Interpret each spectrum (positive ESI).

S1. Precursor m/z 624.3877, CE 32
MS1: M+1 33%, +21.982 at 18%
86.0965 89 C5H12N+
124.9999 64 C2H6O4P+
184.0736 999 C5H15NO4P+
188.0916 39
624.3879 75 C30H59NO10P+ precursor
The ion is C30H59NO10P+. Class: Glycerophospholipids. RT 944 s.

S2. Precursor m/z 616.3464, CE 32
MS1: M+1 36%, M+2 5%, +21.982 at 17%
57.0701 51 C4H9+
98.0604 67 C5H8NO+
110.0606 78 C6H8NO+
122.0603 131 C7H8NO+
140.0710 134 C7H10NO2+
152.0714 94 C8H10NO2+
170.0813 182 C8H12NO3+
188.0920 999 C8H14NO4+
206.1027 158 C8H16NO5+
220.0369 141 C7H11NO5P+
313.2737 855 C19H37O3+
514.2932 124 C26H45NO7P+
532.3046 196 C26H47NO8P+
598.3339 61 C27H53NO11P+
Likely formula C27H54NO12P ([M+H]+, ion C27H55NO12P+). Class: Glycerophospholipids. RT 933 s.
Chance of each structure for C27H54NO12P [M+H]+: 0.24 CCCCCCCCCCCCCCCC(=O)OCC(O)COP(=O)(O)OCCNCC1(O)OCC(O)C(O)C1O; 0.09 CCCCCCCCCCCCCCCC(=O)OC(CO)COP(=O)(O)OCCNCC1(O)OCC(O)C(O)C1O; 0.67 none of these

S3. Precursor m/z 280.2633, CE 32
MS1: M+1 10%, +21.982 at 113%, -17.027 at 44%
55.0548 268 C4H7+
57.0704 211 C4H9+
69.0700 323 C5H9+
81.0700 451 C6H9+
83.0854 358 C6H11+
93.0707 214 C7H9+
95.0860 550 C7H11+
97.1012 274 C7H13+
109.1013 256 C8H13+
149.0241 392
150.0273 253
245.2269 712 C18H29+
263.2380 999 C18H31O+
280.2637 964 C18H34NO+ precursor
The ion is C18H34NO+. Class: Fatty Acyls. RT 948 s.

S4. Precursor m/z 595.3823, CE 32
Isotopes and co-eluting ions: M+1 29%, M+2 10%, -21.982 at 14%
111.0415 16 C4H8NaO2+
127.0366 16 C4H8NaO3+
148.8326 7
155.0682 20 C6H12NaO3+
171.0633 19 C6H12NaO4+
184.0746 5
199.0930 10
215.0896 6 C8H16NaO5+
243.1200 13 C10H20NaO5+
259.1142 8
331.1753 10 C16H27O7+
347.1675 5 C14H28NaO8+
509.2729 35 C25H42NaO9+
595.3822 999 C31H56NaO9+ precursor
Likely formula C31H56O9 ([M+Na]+, ion C31H56NaO9+). Class: Benzene and substituted derivatives. RT 933 s.
Chance of each structure for C31H56O9 [M+Na]+: 0.34 CCCCCCC(C)(C)c1ccc(OCCOCCOCCOCCOCCOCCOCCOCCO)cc1; 0.03 CCC(C)(C)CC(C)(C)c1ccc(OCCOCCOCCOCCOCCOCCOCCOCCO)cc1 (in silico); 0.63 none of these

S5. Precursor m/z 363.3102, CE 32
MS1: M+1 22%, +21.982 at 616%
57.0699 226 C4H9+
71.0856 189 C5H11+
73.0649 49 C4H9O+
80.9474 51
81.0696 52
85.1011 191 C6H13+
89.0598 999
107.0702 47 C4H11O3+
133.0857 429
151.0968 74 C6H15O4+
177.1130 107
195.1223 320 C8H19O5+
334.9381 75
363.3112 494 C20H43O5+ precursor
Tentative: 3,6,9,12-Tetraoxatetracosan-1-ol (C20H42O5, [M+H]+), CCCCCCCCCCCCOCCOCCOCCOCCO, or a close isomer. Branching and double-bond position are not determined by this spectrum. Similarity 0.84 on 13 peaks. RT 946 s.

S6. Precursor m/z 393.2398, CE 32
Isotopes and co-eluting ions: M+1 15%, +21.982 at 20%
57.0697 164 C4H9+
71.0850 127 C5H11+
80.9474 106
81.0694 87 C6H9+
83.0848 70 C6H11+
85.1011 61 C6H13+
95.0848 125 C7H11+
98.9832 182
109.1005 85 C8H13+
154.9857 70
155.0105 999 C3H8O5P+
173.1300 71
239.2351 98
296.2803 60
The ion is C19H38O6P+. Class: Glycerophospholipids. RT 943 s.
Chance of each structure for C19H37O6P [M+H]+: 0.30 CPA(16:0/0:0), CCCCCCCCCCCCCCCC(=O)OCC1COP(=O)(O)O1; 0.70 none of these

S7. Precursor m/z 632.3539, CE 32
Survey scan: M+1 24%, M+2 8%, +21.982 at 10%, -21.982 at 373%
57.0700 22
71.0728 34
86.0965 328 C5H12N+
87.0436 33 C4H7O2+
104.1071 32 C5H14NO+
115.0397 32 C5H7O3+
146.9820 275 C2H5NaO4P+
317.0403 39 C10H15NaO8P+
427.3019 32
441.2389 47 C21H39NaO6P+
449.2874 999 C24H42NaO6+
573.2800 627 C26H47NaO10P+
632.3539 474 C29H56NNaO10P+ precursor
Tentative: PC 21:1;O2 (C29H56NO10P, [M+Na]+). Compound class: phosphatidylcholine. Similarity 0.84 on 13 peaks. RT 940 s.

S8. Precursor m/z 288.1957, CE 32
57.0702 221 C4H9+
70.0653 189
71.0857 174 C5H11+
72.0667 58
72.0768 51
85.1013 98 C6H13+
88.0757 556
102.0912 62
106.0864 999
107.0491 45 C7H7O+
119.0855 327 C9H11+
135.0802 115 C9H11O+
270.2794 206
The ion is C18H26NO2+. RT 935 s.

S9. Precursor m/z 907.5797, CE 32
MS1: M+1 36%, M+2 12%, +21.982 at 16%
104.1074 65 C5H14NO+
184.0730 71 C5H15NO4P+
200.9619 32
207.0653 41
282.2765 95
286.9908 184 C5H8N2O10P+
313.1905 52 C19H25N2O2+
313.2737 999 C19H37O3+
384.4117 50
393.2411 72 C19H38O6P+
436.2832 244 C21H43NO6P+
454.2929 460 C21H45NO7P+
590.5541 38
907.5782 37 C42H89N2O14P2+ precursor
The ion is C42H89N2O14P2+. Class: Glycerophospholipids. RT 943 s.

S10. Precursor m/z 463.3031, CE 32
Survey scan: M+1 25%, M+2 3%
111.0414 11 C4H8NaO2+
127.0365 15 C4H8NaO3+
171.0629 11 C6H12NaO4+
199.0941 9 C8H16NaO4+
223.0639 5
337.1624 13 C16H26NaO6+
377.1948 14 C19H30NaO6+
463.3028 999 C25H44NaO6+ precursor
Likely formula C25H44O6 ([M+Na]+, ion C25H44NaO6+). RT 930 s.
Chance of each structure for C25H44O6 [M+Na]+: 0.23 CCCCCCC(C)(C)c1ccc(OCCOCCOCCOCCOCCO)cc1; 0.03 CCC(C)(C)CC(C)(C)c1ccc(OCCOCCOCCOCCOCCO)cc1 (in silico); 0.74 none of these

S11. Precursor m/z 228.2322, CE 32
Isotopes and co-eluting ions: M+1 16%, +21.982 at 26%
57.0541 5
57.0605 6
57.0699 29 C4H9+
60.0447 89 C2H6NO+
71.0855 18 C5H11+
85.1009 10 C6H13+
95.0853 8 C7H11+
109.1012 7 C8H13+
168.9253 19
175.1489 6
185.9279 10
186.9354 11
203.9372 18
228.2322 999 C14H30NO+ precursor
Likely formula C14H29NO ([M+H]+, ion C14H30NO+). RT 926 s.
Chance of each structure for C14H29NO [M+H]+: 0.33 N-dodecylacetamide, CCCCCCCCCCCCNC(C)=O; 0.67 none of these

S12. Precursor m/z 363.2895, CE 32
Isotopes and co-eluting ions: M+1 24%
55.0543 34 C4H7+
67.0544 130 C5H7+
69.0701 58 C5H9+
79.0544 55 C6H7+
81.0699 144 C6H9+
91.0541 35 C7H7+
93.0698 106 C7H9+
95.0856 151 C7H11+
105.0699 31 C8H9+
107.0854 64 C8H11+
109.1015 72 C8H13+
121.1009 64 C9H13+
135.1167 30 C10H15+
363.2890 999 C23H39O3+ precursor
The ion is C23H39O3+. May be an in-source fragment. RT 937 s.

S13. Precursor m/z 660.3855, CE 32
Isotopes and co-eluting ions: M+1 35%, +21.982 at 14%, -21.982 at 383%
69.0699 52
86.0965 415 C5H12N+
95.0857 40 C7H11+
104.1071 88 C5H14NO+
125.0603 54
143.0710 47 C7H11O3+
146.9819 357 C2H5NaO4P+
199.0960 58 C10H15O4+
441.2262 35
455.3347 39
477.3182 999 C26H46NaO6+
544.3289 58
601.3121 733 C28H51NaO10P+
660.3862 519 C31H60NNaO10P+ precursor
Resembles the [M+Na]+ spectrum of PC 21:1;O2 (m/z 632.3534); the precursor differs by +C2H4. (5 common, 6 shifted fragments) Likely C31H60NO10P, observed as [M+Na]+. The scaffold is a hypothesis. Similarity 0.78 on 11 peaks. RT 951 s.

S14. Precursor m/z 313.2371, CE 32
57.0338 307 C3H5O+
57.0702 999 C4H9+
69.0701 195 C5H9+
71.0857 880 C5H11+
81.0700 367 C6H9+
83.0855 337 C6H11+
85.1013 565 C6H13+
91.0542 238 C7H7+
95.0856 603 C7H11+
97.1015 208 C7H13+
109.1012 344 C8H13+
123.1171 172 C9H15+
257.2469 250 C16H33O2+
299.0621 258
The ion is C18H33O4+. RT 932 s.

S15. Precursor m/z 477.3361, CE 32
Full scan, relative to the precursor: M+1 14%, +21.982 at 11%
86.0964 85 C5H12N+
108.0531 45
112.0996 65
148.8427 40
221.0960 141
230.0328 48
230.9364 64
239.1062 999
283.2630 150 C18H35O2+
459.3247 50 C24H47N2O4S+
477.3370 653 C24H49N2O5S+ precursor
Likely formula C24H48N2O5S ([M+H]+, ion C24H49N2O5S+). Class: Diazinanes. RT 953 s.
Chance of each structure for C24H48N2O5S [M+H]+: 0.23 CCCCCCCCCCCCCCCC(=O)OCCN1CCN(CCS(=O)(=O)O)CC1 (in silico); 0.77 none of these

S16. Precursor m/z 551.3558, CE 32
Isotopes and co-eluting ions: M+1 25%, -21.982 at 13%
80.9478 7
111.0413 12 C4H8NaO2+
127.0367 18 C4H8NaO3+
137.8270 7
155.0679 9 C6H12NaO3+
171.0625 16 C6H12NaO4+
199.0936 16 C8H16NaO4+
215.0896 7 C8H16NaO5+
248.8087 5
285.1743 9
287.1477 7 C12H24NaO6+
425.2167 8
465.2407 12
551.3558 999 C29H52NaO8+ precursor
Likely formula C29H52O8 ([M+Na]+, ion C29H52NaO8+). Class: Benzene and substituted derivatives. RT 931 s.
Chance of each structure for C29H52O8 [M+Na]+: 0.48 CCCCCCC(C)(C)c1ccc(OCCOCCOCCOCCOCCOCCOCCO)cc1; 0.03 CCC(C)(C)CC(C)(C)c1ccc(OCCOCCOCCOCCOCCOCCOCCO)cc1 (in silico); 0.49 none of these

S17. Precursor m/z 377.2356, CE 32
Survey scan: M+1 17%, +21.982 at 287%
57.0702 184 C4H9+
71.0855 192 C5H11+
73.0286 259 C3H5O2+
77.0063 55 C2H5OS+
85.1015 95 C6H13+
87.0444 108 C4H7O2+
105.0007 506 C3H5O2S+
119.0162 999 C4H7O2S+
137.0267 65 C4H9O3S+
191.0368 126 C7H11O4S+
312.3718 51
331.1825 61
345.2121 64
349.4051 166
Likely formula C19H36O5S ([M+H]+, ion C19H37O5S+). Class: Carboxylic acids and derivatives. RT 929 s.

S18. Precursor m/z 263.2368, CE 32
67.0542 271 C5H7+
81.0703 531 C6H9+
84.9595 322
95.0854 390 C7H11+
109.1016 305 C8H13+
123.1169 302 C9H15+
133.1012 269 C10H13+
174.9009 222
190.8730 265
208.8837 619
216.9256 258
230.9393 238
245.2268 999 C18H29+
248.9025 282
The ion is C18H31O+. RT 927 s.

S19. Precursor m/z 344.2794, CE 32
57.0701 107 C4H9+
60.0445 164 C2H6NO+
74.0600 143 C3H8NO+
88.0392 153 C3H6NO2+
106.0501 999 C3H8NO3+
134.0818 144 C5H12NO3+
139.0033 106
157.0150 95
202.8735 146
220.8824 103
255.2325 201 C16H31O2+
278.9427 140
296.9519 336
314.9669 187
The ion is C19H38NO4+. Class: Carboxylic acids and derivatives. RT 931 s.

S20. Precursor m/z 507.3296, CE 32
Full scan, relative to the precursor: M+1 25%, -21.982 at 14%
111.0413 8 C4H8NaO2+
126.8434 5
127.0363 19 C4H8NaO3+
155.0683 18 C6H12NaO3+
171.0632 16 C6H12NaO4+
243.1219 10
381.1907 12
421.2207 9 C21H34NaO7+
507.3294 999 C27H48NaO7+ precursor
Likely formula C27H48O7 ([M+Na]+, ion C27H48NaO7+). Class: Benzene and substituted derivatives. RT 930 s.
Chance of each structure for C27H48O7 [M+Na]+: 0.48 CCCCCCC(C)(C)c1ccc(OCCOCCOCCOCCOCCOCCO)cc1; 0.03 CCC(C)(C)CC(C)(C)c1ccc(OCCOCCOCCOCCOCCOCCO)cc1 (in silico); 0.49 none of these

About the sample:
MS platform: Thermo Q Exactive HF-X Orbitrap
Preparation in this study: Seminal plasma (50 µL) extracted with methanol containing tryptophan-d5, dried, reconstituted in water-methanol; reversed-phase UPLC HSS T3 C18, Q Exactive HF-X Orbitrap.
Run type: pooled QC
Sample: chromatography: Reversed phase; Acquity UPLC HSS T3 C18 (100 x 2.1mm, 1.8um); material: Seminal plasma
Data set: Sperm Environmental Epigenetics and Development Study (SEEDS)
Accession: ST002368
